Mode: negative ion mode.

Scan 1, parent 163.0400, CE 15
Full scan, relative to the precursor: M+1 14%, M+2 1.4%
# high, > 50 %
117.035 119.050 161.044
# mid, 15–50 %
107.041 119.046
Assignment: Composition C9H7O3-; not identified further. Elutes at 3.1 min.
Annotated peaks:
  117.035: C8H5O- (CH2O2 lost)
  119.050: C8H7O- (CO2 lost)

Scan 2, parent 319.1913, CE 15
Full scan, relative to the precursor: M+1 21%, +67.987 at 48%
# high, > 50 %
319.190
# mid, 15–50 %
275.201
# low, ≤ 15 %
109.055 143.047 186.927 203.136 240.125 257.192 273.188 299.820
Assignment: Composition C19H27O4-; not identified further. Elutes at 4.8 min.
Annotated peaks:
  257.192: C18H25O- (CH2O3 lost)
  273.188: C18H25O2- (CH2O2 lost)
  275.201: C18H27O2- (CO2 lost)
  319.190: C19H27O4- (precursor)

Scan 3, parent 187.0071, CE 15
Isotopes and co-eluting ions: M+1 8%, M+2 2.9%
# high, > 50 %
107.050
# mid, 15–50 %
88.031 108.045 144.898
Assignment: C7H7O4S-; most likely C7H8O4S as [M-H]-. No structure assigned. Elutes at 15.0 min.
Structure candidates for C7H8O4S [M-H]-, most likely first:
  p-Cresol sulfate, Cc1ccc(OS(=O)(=O)O)cc1: 26%
  o-cresol sulfate, Cc1ccccc1OS(=O)(=O)O: 8%
  other: 66%
Annotated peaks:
  107.050: C7H7O- (SO3 lost)

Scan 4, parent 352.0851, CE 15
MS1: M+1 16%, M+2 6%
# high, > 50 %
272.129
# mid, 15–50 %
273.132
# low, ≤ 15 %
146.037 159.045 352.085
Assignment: C16H18NO6S-; most likely C16H19NO6S as [M-H]-. No structure assigned. Elutes at 6.4 min.
Annotated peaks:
  159.045: C10H7O2- (C6H11NO4S lost)
  272.129: C16H18NO3- (SO3 lost)
  352.085: C16H18NO6S- (precursor)

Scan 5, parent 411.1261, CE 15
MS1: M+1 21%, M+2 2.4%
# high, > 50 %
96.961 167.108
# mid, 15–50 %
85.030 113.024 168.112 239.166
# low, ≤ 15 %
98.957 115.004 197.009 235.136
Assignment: C17H24NaO10-; most likely C16H24O8 as [M-H+HCOONa]-. No structure assigned. Another ion of the same compound would help confirm this. Elutes at 6.6 min.
Annotated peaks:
  85.030: C4H5O2-
  113.024: C5H5O3-
  115.004: C4H3O4-
  167.108: C10H15O2-
  235.136: C14H19O3- (C3H5NaO7 lost)
  239.166: C14H23O3- (C3HNaO7 lost)

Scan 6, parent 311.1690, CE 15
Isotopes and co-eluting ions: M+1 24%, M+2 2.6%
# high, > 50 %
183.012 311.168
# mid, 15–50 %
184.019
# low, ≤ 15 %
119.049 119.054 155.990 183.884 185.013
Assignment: C17H27O3S-; most likely C17H28O3S as [M-H]-. No structure assigned. Likely class: Benzene and substituted derivatives. Elutes at 13.1 min.
Structure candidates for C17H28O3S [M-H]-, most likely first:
  4-undecan-3-ylbenzenesulfonic acid, CCCCCCCCC(CC)c1ccc(S(=O)(=O)O)cc1: 13%
  4-undecan-6-ylbenzenesulfonic acid, CCCCCC(CCCCC)c1ccc(S(=O)(=O)O)cc1: 11%
  C11-LAS, CCCCCCC(CCCC)c1ccc(S(=O)(=O)O)cc1: 7%
  4-undecan-2-ylbenzenesulfonic acid, CCCCCCCCCC(C)c1ccc(S(=O)(=O)O)cc1: 7%
  other: 62%
Annotated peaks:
  119.049: C8H7O- (C9H20O2S lost)
  119.054: C5H11OS- (C12H16O2 lost)
  183.012: C8H7O3S- (C9H20 lost)
  311.168: C17H27O3S- (precursor)

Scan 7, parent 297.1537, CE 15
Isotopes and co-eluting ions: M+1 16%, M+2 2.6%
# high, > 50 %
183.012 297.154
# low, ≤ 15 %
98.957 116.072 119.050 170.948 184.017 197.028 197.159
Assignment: C16H25O3S-; most likely C16H26O3S as [M-H]-. No structure assigned. Likely class: Benzene and substituted derivatives. Elutes at 9.3 min.
Structure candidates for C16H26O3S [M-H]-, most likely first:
  4-decan-3-ylbenzenesulfonic acid, CCCCCCCC(CC)c1ccc(S(=O)(=O)O)cc1: 18%
  4-decan-2-ylbenzenesulfonic acid, CCCCCCCCC(C)c1ccc(S(=O)(=O)O)cc1: 7%
  4-decylbenzenesulfonic acid, CCCCCCCCCCc1ccc(S(=O)(=O)O)cc1: 5%
  4-decan-5-ylbenzenesulfonic acid, CCCCCC(CCCC)c1ccc(S(=O)(=O)O)cc1: 4%
  C10-LAS, CCCCCCC(CCC)c1ccc(S(=O)(=O)O)cc1: 4%
  other: 62%
Annotated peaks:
  119.050: C8H7O- (C8H18O2S lost)
  183.012: C8H7O3S- (C8H18 lost)
  297.154: C16H25O3S- (precursor)

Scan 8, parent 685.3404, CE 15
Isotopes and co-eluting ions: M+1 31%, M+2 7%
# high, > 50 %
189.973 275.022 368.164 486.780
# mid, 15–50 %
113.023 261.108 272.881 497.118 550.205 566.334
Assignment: Not annotated. Elutes at 7.0 min.

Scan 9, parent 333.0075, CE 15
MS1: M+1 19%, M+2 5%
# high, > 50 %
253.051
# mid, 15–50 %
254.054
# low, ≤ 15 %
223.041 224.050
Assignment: C15H9O7S-; most likely C15H10O7S as [M-H]-. No structure assigned. Elutes at 3.4 min.
Annotated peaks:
  253.051: C15H9O4- (SO3 lost)

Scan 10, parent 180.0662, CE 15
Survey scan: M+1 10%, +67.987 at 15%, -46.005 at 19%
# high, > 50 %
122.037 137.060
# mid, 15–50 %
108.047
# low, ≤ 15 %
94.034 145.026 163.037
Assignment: Composition C9H10NO3-; not identified further. Elutes at 2.6 min.
Annotated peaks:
  108.047: C6H6NO- (C3H4O2 lost)
  137.060: C8H9O2- (HNCO lost)

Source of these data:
Acquired on: Waters SYNAPT G2-S
